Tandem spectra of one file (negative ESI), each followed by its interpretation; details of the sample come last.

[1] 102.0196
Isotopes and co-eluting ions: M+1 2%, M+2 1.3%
Top (>70%): [59.014 [C2H3O2- loss of HNCO], 102.020 [precursor]]
High (30-70%): [74.025 [C2H4NO2- loss of CO]]
Mid (10-30%): [57.034, 58.030 [C2H4NO- loss of CO2]]
Low (<10%): [68.984, 73.030, 85.030, 100.004]
ID: C3H4NO3-; most likely C3H5NO3 as [M-H]-. No structure assigned. Elutes at 8.3 min. CE 40.
Ranked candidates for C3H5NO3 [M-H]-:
N-formyl-N-hydroxyacetamide, CC(=O)N(O)C=O 15%
N-formylglycine, O=CNCC(=O)O 9%
3-hydroxy-2-oxopropanamide, NC(=O)C(=O)CO (in silico) 3%
not listed 73%

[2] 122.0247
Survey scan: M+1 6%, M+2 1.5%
Top (>70%): [78.035 [C5H4N- loss of CO2]]
High (30-70%): [122.025 [precursor]]
Low (<10%): [94.030]
ID: C6H4NO2-; most likely C6H5NO2 as [M-H]-. No structure assigned. Class: Pyridines and derivatives. Elutes at 8.4 min. CE 40.
Ranked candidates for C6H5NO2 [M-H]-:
nicotinic acid, O=C(O)c1cccnc1 18%
Isonicotinic acid, O=C(O)c1ccncc1 10%
not listed 72%

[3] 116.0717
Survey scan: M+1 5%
Top (>70%): [116.072 [precursor]]
Low (<10%): [73.030 [C3H5O2- loss of C2H5N], 74.025 [C2H4NO2- loss of C3H6], 81.011]
ID: Ion formula C5H10NO2-; adduct and structure open. Elutes at 8.7 min. CE 40.

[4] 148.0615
Top (>70%): [70.030 [C3H4NO- loss of C2H6O3], 120.067 [C4H10NO3- loss of CO]]
Mid (10-30%): [72.046 [C3H6NO- loss of C2H4O3], 86.025 [C3H4NO2- loss of C2H6O2], 88.041 [C3H6NO2- loss of C2H4O2], 100.040 [C4H6NO2- loss of CH4O2], 130.051 [C5H8NO3- loss of H2O]]
Low (<10%): [59.014 [C2H3O2- loss of C3H7NO2], 81.027, 98.024 [C4H4NO2- loss of CH6O2], 107.145, 148.062 [precursor]]
ID: Ion formula C5H10NO4-; adduct and structure open. Elutes at 8.1 min. CE 40.

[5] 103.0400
Top (>70%): [59.014 [C2H3O2- loss of C2H4O]]
High (30-70%): [57.034 [C3H5O- loss of CH2O2]]
Mid (10-30%): [73.030 [C3H5O2- loss of CH2O], 85.030 [C4H5O2- loss of H2O], 103.040 [precursor]]
Low (<10%): [72.009, 74.025, 101.024]
ID: Ion formula C4H7O3-; adduct and structure open. Elutes at 8.0 min. CE 40.

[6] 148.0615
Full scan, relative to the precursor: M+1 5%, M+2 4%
Top (>70%): [120.067 [C4H10NO3- loss of CO]]
High (30-70%): [70.030 [C3H4NO- loss of C2H6O3]]
Mid (10-30%): [72.045 [C3H6NO- loss of C2H4O3], 86.025 [C3H4NO2- loss of C2H6O2], 88.041 [C3H6NO2- loss of C2H4O2], 130.051 [C5H8NO3- loss of H2O], 148.062 [precursor]]
Low (<10%): [98.946, 100.040 [C4H6NO2- loss of CH4O2]]
ID: Ion formula C5H10NO4-; adduct and structure open. Elutes at 8.5 min. CE 40.

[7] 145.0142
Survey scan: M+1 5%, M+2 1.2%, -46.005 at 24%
Top (>70%): [101.024 [C4H5O3- loss of CO2]]
High (30-70%): [57.034 [C3H5O- loss of C2O4], 83.051, 101.061]
Mid (10-30%): [73.030 [C3H5O2- loss of C2O3], 101.072, 145.015 [precursor]]
ID: Ion formula C5H5O5-; adduct and structure open. Elutes at 9.0 min. CE 40.

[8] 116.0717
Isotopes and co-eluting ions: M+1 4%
Top (>70%): [59.014 [C2H3O2- loss of C3H7N]]
Mid (10-30%): [72.009 [C2H2NO2- loss of C3H8], 74.025 [C2H4NO2- loss of C3H6]]
Low (<10%): [73.030, 74.033]
ID: Ion formula C5H10NO2-; adduct and structure open. Class: Carboxylic acids and derivatives. Elutes at 8.0 min. CE 40.

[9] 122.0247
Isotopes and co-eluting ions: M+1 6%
Top (>70%): [78.035 [C5H4N- loss of CO2]]
High (30-70%): [122.025 [precursor]]
Low (<10%): [94.030 [C5H4NO- loss of CO]]
ID: C6H4NO2-; most likely C6H5NO2 as [M-H]-. No structure assigned. Class: Pyridines and derivatives. Elutes at 8.2 min. CE 40.
Ranked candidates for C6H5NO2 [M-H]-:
nicotinic acid, O=C(O)c1cccnc1 18%
Isonicotinic acid, O=C(O)c1ccncc1 6%
3,4-didehydro-1,2-dihydropyridine-6-carboxylic acid, O=C(O)C1=CC#CCN1 4%
not listed 72%

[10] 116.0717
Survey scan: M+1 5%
Top (>70%): [116.072 [precursor]]
Low (<10%): [73.030 [C3H5O2- loss of C2H5N], 74.025 [C2H4NO2- loss of C3H6], 78.088]
ID: Ion formula C5H10NO2-; adduct and structure open. Elutes at 8.3 min. CE 40.

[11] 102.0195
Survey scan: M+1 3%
Top (>70%): [59.014 [C2H3O2- loss of HNCO], 102.020 [precursor]]
High (30-70%): [74.025 [C2H4NO2- loss of CO]]
Mid (10-30%): [57.034, 58.030 [C2H4NO- loss of CO2]]
Low (<10%): [72.009 [C2H2NO2- loss of CH2O], 72.013, 73.030]
ID: C3H4NO3-; most likely C3H5NO3 as [M-H]-. No structure assigned. Elutes at 8.5 min. CE 40.
Ranked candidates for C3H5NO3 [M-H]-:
N-formyl-N-hydroxyacetamide, CC(=O)N(O)C=O 15%
N-formylglycine, O=CNCC(=O)O 9%
3-hydroxy-2-oxopropanamide, NC(=O)C(=O)CO (in silico) 3%
not listed 73%

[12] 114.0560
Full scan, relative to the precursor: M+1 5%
Top (>70%): [73.030 [C3H5O2- loss of C2H3N]]
Mid (10-30%): [99.009]
Low (<10%): [74.025 [C2H4NO2- loss of C3H4]]
ID: Ion formula C5H8NO2-; adduct and structure open. Elutes at 8.9 min. CE 40.

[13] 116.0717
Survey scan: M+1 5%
Top (>70%): [116.072 [precursor]]
Low (<10%): [73.030 [C3H5O2- loss of C2H5N], 74.025 [C2H4NO2- loss of C3H6]]
ID: Ion formula C5H10NO2-; adduct and structure open. Class: Carboxylic acids and derivatives. Elutes at 8.5 min. CE 40.

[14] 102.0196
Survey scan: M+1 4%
Top (>70%): [102.020 [precursor]]
High (30-70%): [59.014 [C2H3O2- loss of HNCO], 74.025 [C2H4NO2- loss of CO]]
Mid (10-30%): [57.034, 58.030 [C2H4NO- loss of CO2]]
Low (<10%): [51.081, 85.030]
ID: C3H4NO3-; most likely C3H5NO3 as [M-H]-. No structure assigned. Elutes at 9.0 min. CE 40.
Ranked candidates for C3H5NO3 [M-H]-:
N-formyl-N-hydroxyacetamide, CC(=O)N(O)C=O 15%
N-formylglycine, O=CNCC(=O)O 9%
3-hydroxy-2-oxopropanamide, NC(=O)C(=O)CO (in silico) 3%
not listed 73%

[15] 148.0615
Top (>70%): [70.030 [C3H4NO- loss of C2H6O3], 120.067 [C4H10NO3- loss of CO]]
Mid (10-30%): [72.046 [C3H6NO- loss of C2H4O3], 88.041 [C3H6NO2- loss of C2H4O2], 100.040 [C4H6NO2- loss of CH4O2], 148.062 [precursor]]
Low (<10%): [86.025 [C3H4NO2- loss of C2H6O2], 89.025, 130.051 [C5H8NO3- loss of H2O]]
ID: Ion formula C5H10NO4-; adduct and structure open. Elutes at 8.3 min. CE 40.

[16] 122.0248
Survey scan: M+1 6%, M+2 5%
Top (>70%): [78.035 [C5H4N- loss of CO2]]
High (30-70%): [122.025 [precursor]]
Low (<10%): [56.061, 70.951, 94.030 [C5H4NO- loss of CO]]
ID: C6H4NO2-; most likely C6H5NO2 as [M-H]-. No structure assigned. Elutes at 8.6 min. CE 40.
Ranked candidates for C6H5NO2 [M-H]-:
nicotinic acid, O=C(O)c1cccnc1 30%
Isonicotinic acid, O=C(O)c1ccncc1 8%
not listed 62%

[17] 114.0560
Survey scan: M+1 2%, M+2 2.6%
Top (>70%): [114.056 [precursor]]
Low (<10%): [71.050 [C4H7O- loss of HNCO], 72.009 [C2H2NO2- loss of C3H6], 86.025 [C3H4NO2- loss of C2H4]]
ID: C5H8NO2-; most likely C5H9NO2 as [M-H]-. No structure assigned. Elutes at 8.6 min. CE 40.
Ranked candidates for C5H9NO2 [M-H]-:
Proline, O=C(O)C1CCCN1 28%
2-hydroxypent-4-enamide, C=CCC(O)C(N)=O 5%
not listed 67%

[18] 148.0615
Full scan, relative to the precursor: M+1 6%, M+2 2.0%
Top (>70%): [70.030 [C3H4NO- loss of C2H6O3], 120.067 [C4H10NO3- loss of CO]]
Mid (10-30%): [72.045 [C3H6NO- loss of C2H4O3], 86.025 [C3H4NO2- loss of C2H6O2], 88.041 [C3H6NO2- loss of C2H4O2], 100.040 [C4H6NO2- loss of CH4O2], 130.051 [C5H8NO3- loss of H2O], 148.062 [precursor]]
Low (<10%): [59.014 [C2H3O2- loss of C3H7NO2], 70.056, 101.024 [C4H5O3- loss of CH5NO], 121.070]
ID: Ion formula C5H10NO4-; adduct and structure open. Elutes at 8.9 min. CE 40.

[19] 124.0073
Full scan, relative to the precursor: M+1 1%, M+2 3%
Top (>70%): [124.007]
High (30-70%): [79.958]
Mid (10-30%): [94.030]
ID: Taurine, NCCS(=O)(=O)O; C2H7NO3S, [M-H]-. No standard was run. Class: Organic sulfonic acids and derivatives. Elutes at 8.9 min. CE 40.
Ranked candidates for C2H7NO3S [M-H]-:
Taurine, NCCS(=O)(=O)O 93%
dimethylsulfamic acid, CN(C)S(=O)(=O)O 4%
not listed 3%

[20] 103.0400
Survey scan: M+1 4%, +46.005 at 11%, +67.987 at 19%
Top (>70%): [59.014 [C2H3O2- loss of C2H4O]]
High (30-70%): [57.034 [C3H5O- loss of CH2O2], 103.040 [precursor]]
Mid (10-30%): [73.030 [C3H5O2- loss of CH2O], 85.030 [C4H5O2- loss of H2O]]
Low (<10%): [68.052, 72.009, 74.025, 101.024]
ID: Ion formula C4H7O3-; adduct and structure open. Elutes at 8.2 min. CE 40.

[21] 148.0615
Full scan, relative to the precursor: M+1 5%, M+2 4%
Top (>70%): [70.030 [C3H4NO- loss of C2H6O3], 120.067 [C4H10NO3- loss of CO]]
Mid (10-30%): [72.046 [C3H6NO- loss of C2H4O3], 86.025 [C3H4NO2- loss of C2H6O2], 88.041 [C3H6NO2- loss of C2H4O2], 130.051 [C5H8NO3- loss of H2O], 148.061 [precursor]]
Low (<10%): [60.966, 100.040 [C4H6NO2- loss of CH4O2], 139.074]
ID: Ion formula C5H10NO4-; adduct and structure open. Elutes at 9.1 min. CE 40.

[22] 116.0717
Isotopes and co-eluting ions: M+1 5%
Top (>70%): [116.072 [precursor]]
Low (<10%): [73.029 [C3H5O2- loss of C2H5N], 74.025 [C2H4NO2- loss of C3H6], 109.936]
ID: Ion formula C5H10NO2-; adduct and structure open. Elutes at 8.1 min. CE 40.

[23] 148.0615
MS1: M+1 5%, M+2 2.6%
Top (>70%): [70.030 [C3H4NO- loss of C2H6O3], 120.067 [C4H10NO3- loss of CO]]
Mid (10-30%): [72.046 [C3H6NO- loss of C2H4O3], 86.025 [C3H4NO2- loss of C2H6O2], 88.041 [C3H6NO2- loss of C2H4O2], 100.040 [C4H6NO2- loss of CH4O2], 130.051 [C5H8NO3- loss of H2O], 148.062 [precursor]]
Low (<10%): [59.010, 82.101, 83.026, 88.046, 89.025]
ID: Ion formula C5H10NO4-; adduct and structure open. Elutes at 8.7 min. CE 40.

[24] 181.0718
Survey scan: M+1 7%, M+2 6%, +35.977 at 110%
Top (>70%): [59.014 [C2H3O2- loss of C4H10O4], 89.025 [C3H5O3- loss of C3H8O3], 101.024 [C4H5O3- loss of C2H8O3]]
High (30-70%): [71.014 [C3H3O2- loss of C3H10O4], 181.072 [precursor]]
Mid (10-30%): [73.030 [C3H5O2- loss of C3H8O4], 85.030 [C4H5O2- loss of C2H8O4], 113.025 [C5H5O3- loss of CH8O3], 124.007]
Low (<10%): [55.019, 97.029, 115.040, 119.035 [C4H7O4- loss of C2H6O2], 136.038, 153.201, 163.061 [C6H11O5- loss of H2O]]
ID: C6H14O6, [M-H]-: Mannitol or an isomer (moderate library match). OCC(O)C(O)C(O)C(O)CO. Belongs to Organooxygen compounds. Elutes at 8.6 min. CE 40.

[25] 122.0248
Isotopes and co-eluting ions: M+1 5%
Top (>70%): [78.035 [C5H4N- loss of CO2]]
High (30-70%): [122.025 [precursor]]
Low (<10%): [87.101, 94.030, 120.001]
ID: C6H4NO2-; most likely C6H5NO2 as [M-H]-. No structure assigned. Elutes at 8.0 min. CE 40.
Ranked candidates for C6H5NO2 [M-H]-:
nicotinic acid, O=C(O)c1cccnc1 30%
Isonicotinic acid, O=C(O)c1ccncc1 12%
not listed 58%

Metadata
Organism or sample type: Mus musculus
Instrument: Thermo Q Exactive Orbitrap
Sample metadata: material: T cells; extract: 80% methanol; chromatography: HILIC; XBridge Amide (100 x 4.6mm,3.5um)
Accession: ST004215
